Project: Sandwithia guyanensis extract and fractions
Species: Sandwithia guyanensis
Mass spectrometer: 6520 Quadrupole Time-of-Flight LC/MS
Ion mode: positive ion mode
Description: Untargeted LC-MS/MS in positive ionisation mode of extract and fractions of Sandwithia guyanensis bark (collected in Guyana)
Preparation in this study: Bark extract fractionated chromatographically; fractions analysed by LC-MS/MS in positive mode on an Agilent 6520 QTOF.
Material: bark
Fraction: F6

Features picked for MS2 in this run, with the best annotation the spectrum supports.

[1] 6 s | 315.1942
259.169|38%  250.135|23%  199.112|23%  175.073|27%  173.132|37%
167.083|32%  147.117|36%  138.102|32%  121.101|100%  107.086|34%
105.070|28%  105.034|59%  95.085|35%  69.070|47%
Composition C20H27O3+; not identified further. Confidence 0.99.

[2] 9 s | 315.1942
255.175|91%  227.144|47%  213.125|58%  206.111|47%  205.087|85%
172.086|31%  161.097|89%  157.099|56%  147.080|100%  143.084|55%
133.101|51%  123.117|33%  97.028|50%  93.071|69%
Composition C20H27O3+; not identified further. Confidence 1.00.
Possible structures for C20H26O3 [M+H]+ (probability): CC(=O)OC1CCC2C3CCC4=CC(=O)CCC4=C3CCC12C 0.13; CC(=O)OC1CCC2C3CCC4=C(CCC(=O)C4)C3=CCC12C 0.04; something else 0.83

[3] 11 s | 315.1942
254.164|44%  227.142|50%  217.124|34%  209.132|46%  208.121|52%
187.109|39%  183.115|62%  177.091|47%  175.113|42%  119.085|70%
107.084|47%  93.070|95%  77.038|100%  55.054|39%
Assigned ions: 93.070 C7H9+, 77.038 C6H5+. Composition C20H27O3+; not identified further. Confidence 0.97.

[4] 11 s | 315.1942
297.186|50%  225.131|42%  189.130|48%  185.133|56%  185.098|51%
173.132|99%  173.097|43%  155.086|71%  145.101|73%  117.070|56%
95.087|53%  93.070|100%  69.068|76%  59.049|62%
Main product ions: 173.132 C13H17+, 155.086 C12H11+, 145.101 C11H13+, 93.070 C7H9+. Composition C20H27O3+; not identified further. Confidence 1.00.
Possible structures for C20H26O3 [M+H]+ (probability): Estradiol acetate, CC(=O)Oc1ccc2c(c1)CCC1C2CCC2(C)C(O)CCC12 0.23; something else 0.77

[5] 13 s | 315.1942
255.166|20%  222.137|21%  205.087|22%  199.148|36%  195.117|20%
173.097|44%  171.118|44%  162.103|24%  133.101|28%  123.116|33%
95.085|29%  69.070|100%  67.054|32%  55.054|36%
Composition C20H27O3+; not identified further. Confidence 0.98.
Possible structures (probability): Jolkinolide A, CC1=C2C(=CC3C4(C)CCCC(C)(C)C4CCC34OC24)OC1=O as [M+H]+ 0.09; CC1=C(CCC2=CC(=O)OC2O)C2(C)CCCC(C)(C)C2CC1=O as [M+H-H2O]+ 0.04; something else 0.87

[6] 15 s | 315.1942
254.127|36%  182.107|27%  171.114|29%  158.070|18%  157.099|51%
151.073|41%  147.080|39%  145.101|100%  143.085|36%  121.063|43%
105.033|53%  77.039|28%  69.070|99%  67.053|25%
Composition C20H27O3+; not identified further. Confidence 1.00.

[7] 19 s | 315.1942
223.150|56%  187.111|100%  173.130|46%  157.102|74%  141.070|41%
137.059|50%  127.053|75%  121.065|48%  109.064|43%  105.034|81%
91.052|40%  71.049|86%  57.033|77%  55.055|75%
Assigned ions: 187.111 C13H15O+, 105.034 C7H5O+, 71.049 C4H7O+, 57.033 C3H5O+. Composition C20H27O3+; not identified further. Confidence 0.97.

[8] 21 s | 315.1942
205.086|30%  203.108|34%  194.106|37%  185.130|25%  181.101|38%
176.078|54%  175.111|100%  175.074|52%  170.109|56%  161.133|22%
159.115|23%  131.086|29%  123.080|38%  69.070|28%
Composition C20H27O3+; not identified further. Confidence 0.91.

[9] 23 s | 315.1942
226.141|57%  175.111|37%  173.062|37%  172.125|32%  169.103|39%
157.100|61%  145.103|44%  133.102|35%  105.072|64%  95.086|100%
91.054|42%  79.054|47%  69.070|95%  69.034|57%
Main product ions: 95.086 C7H11+, 79.054 C6H7+, 69.070 C5H9+, 69.034 C4H5O+. Composition C20H27O3+; not identified further. Confidence 0.97.

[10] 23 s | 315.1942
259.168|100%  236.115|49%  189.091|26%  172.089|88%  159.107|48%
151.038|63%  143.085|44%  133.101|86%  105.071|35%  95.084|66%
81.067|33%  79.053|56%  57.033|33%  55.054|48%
Composition C20H27O3+; not identified further. Confidence 0.99.

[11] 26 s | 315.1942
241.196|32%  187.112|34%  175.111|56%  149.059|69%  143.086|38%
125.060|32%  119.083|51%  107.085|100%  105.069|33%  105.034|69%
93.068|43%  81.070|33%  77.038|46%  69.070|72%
Fragment formulas: 107.085 C8H11+, 105.034 C7H5O+, 69.070 C5H9+. Composition C20H27O3+; not identified further. Confidence 0.99.

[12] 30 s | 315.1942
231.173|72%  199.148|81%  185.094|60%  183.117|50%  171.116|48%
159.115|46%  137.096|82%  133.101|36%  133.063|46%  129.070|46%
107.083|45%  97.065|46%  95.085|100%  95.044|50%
Assigned ions: 137.096 C9H13O+, 95.085 C7H11+. Composition C20H27O3+; not identified further. Confidence 0.99.

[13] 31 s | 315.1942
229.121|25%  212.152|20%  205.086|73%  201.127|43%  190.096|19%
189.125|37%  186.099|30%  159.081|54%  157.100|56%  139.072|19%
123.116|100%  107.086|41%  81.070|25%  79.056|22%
Composition C20H27O3+; not identified further. Confidence 0.98.

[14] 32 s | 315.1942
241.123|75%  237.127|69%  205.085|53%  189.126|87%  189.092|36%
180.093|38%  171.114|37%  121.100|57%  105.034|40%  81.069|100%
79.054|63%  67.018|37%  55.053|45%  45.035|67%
Fragments: 241.123 C16H17O2+, 237.127 C17H17O+, 81.069 C6H9+, 79.054 C6H7+. Composition C20H27O3+; not identified further. Confidence 0.94.

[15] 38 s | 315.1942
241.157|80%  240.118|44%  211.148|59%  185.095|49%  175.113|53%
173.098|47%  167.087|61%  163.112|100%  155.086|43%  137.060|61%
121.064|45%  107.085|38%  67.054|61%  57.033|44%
Composition C20H27O3+; not identified further. Confidence 0.98.

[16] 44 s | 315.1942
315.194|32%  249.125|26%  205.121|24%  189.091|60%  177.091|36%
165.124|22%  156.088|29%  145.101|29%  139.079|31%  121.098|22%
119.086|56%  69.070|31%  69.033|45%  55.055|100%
Composition C20H27O3+; not identified further. Confidence 0.99.

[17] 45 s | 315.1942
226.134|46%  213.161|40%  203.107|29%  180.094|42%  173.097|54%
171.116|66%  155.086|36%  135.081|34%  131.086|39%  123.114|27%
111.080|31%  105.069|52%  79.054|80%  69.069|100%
Fragments: 173.097 C12H13O+, 105.069 C8H9+, 79.054 C6H7+, 69.069 C5H9+. Composition C20H27O3+; not identified further. Confidence 0.96.

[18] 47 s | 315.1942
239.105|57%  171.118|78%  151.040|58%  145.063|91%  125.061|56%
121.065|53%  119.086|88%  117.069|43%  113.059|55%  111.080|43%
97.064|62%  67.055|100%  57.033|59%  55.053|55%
Composition C20H27O3+; not identified further. Confidence 0.99.

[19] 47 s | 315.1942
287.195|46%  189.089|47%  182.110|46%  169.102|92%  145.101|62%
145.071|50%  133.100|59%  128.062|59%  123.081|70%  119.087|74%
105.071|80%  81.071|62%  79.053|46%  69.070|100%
Composition C20H27O3+; not identified further. Confidence 0.99.

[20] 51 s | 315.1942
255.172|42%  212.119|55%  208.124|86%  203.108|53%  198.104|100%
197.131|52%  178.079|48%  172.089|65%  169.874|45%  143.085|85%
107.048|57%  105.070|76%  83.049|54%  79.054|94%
Composition C20H27O3+; not identified further. Confidence 0.99.

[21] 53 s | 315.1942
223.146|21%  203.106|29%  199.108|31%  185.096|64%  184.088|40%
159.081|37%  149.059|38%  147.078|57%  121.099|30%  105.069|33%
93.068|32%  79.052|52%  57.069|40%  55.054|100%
Assigned ions: 185.096 C13H13O+, 57.069 C4H9+, 55.054 C4H7+. Composition C20H27O3+; not identified further. Confidence 0.98.
Possible structures for C20H26O3 [M+H]+ (probability): Jolkinolide A, CC1=C2C(=CC3C4(C)CCCC(C)(C)C4CCC34OC24)OC1=O 0.10; something else 0.90

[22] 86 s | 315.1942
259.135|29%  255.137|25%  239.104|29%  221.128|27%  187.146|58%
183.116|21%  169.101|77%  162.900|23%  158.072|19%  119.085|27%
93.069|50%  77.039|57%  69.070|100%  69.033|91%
Composition C20H27O3+; not identified further. Confidence 0.97.

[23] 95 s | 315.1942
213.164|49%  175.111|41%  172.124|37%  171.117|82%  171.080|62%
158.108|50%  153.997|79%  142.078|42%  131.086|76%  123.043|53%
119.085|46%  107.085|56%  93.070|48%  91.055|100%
Main product ions: 213.164 C16H21+, 171.117 C13H15+, 171.080 C12H11O+, 131.086 C10H11+, 107.085 C8H11+, 91.055 C7H7+. Composition C20H27O3+; not identified further. Confidence 0.99.

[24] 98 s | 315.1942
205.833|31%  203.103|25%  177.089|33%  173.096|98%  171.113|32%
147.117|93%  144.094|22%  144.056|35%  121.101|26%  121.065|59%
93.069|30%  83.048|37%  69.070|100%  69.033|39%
Composition C20H27O3+; not identified further. Confidence 0.98.
Possible structures for C20H26O3 [M+H]+ (probability): Jolkinolide A, CC1=C2C(=CC3C4(C)CCCC(C)(C)C4CCC34OC24)OC1=O 0.15; something else 0.85

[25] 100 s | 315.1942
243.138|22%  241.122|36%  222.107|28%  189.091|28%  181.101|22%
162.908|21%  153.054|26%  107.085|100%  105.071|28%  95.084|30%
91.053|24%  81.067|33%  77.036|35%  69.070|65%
Composition C20H27O3+; not identified further. Confidence 0.98.
Possible structures for C20H26O3 [M+H]+ (probability): Jolkinolide A, CC1=C2C(=CC3C4(C)CCCC(C)(C)C4CCC34OC24)OC1=O 0.17; something else 0.83

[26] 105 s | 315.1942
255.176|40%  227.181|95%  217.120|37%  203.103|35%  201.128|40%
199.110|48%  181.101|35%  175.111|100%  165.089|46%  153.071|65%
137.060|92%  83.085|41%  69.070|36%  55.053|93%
Assigned ions: 227.181 C17H23+, 175.111 C12H15O+, 137.060 C8H9O2+, 55.053 C4H7+. Composition C20H27O3+; not identified further. Confidence 0.98.

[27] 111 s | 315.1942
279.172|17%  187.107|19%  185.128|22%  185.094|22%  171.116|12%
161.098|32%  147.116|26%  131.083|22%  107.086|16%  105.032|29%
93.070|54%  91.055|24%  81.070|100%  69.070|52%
Peaks explained: 171.116 C13H15+, 147.116 C11H15+, 107.086 C8H11+, 93.070 C7H9+, 81.070 C6H9+, 69.070 C5H9+. Composition C20H27O3+; not identified further. Confidence 0.98.

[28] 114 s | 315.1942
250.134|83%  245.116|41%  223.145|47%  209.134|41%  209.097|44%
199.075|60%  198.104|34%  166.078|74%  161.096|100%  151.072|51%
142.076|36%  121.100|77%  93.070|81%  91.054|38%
Composition C20H27O3+; not identified further. Confidence 0.97.
Possible structures for C20H26O3 [M+H]+ (probability): C#CC1(O)CCC2C3CC(O)C4=CC(=O)CCC4C3CCC21C 0.09; C#CC1(O)CCC2C3CCC4=CC(=O)CCC4(O)C3CCC21C 0.09; 4-Oxoretinoic acid, CC(C=CC1=C(C)C(=O)CCC1(C)C)=CC=CC(C)=CC(=O)O 0.09; something else 0.73

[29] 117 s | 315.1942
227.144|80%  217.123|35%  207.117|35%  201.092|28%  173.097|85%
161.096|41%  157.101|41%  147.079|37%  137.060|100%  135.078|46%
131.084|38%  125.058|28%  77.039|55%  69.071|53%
Composition C20H27O3+; not identified further. Confidence 0.99.

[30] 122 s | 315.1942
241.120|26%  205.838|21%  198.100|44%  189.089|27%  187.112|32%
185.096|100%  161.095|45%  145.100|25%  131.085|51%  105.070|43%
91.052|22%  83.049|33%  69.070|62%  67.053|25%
Fragment formulas: 185.096 C13H13O+, 131.085 C10H11+, 105.070 C8H9+, 69.070 C5H9+. Composition C20H27O3+; not identified further. Confidence 0.98.
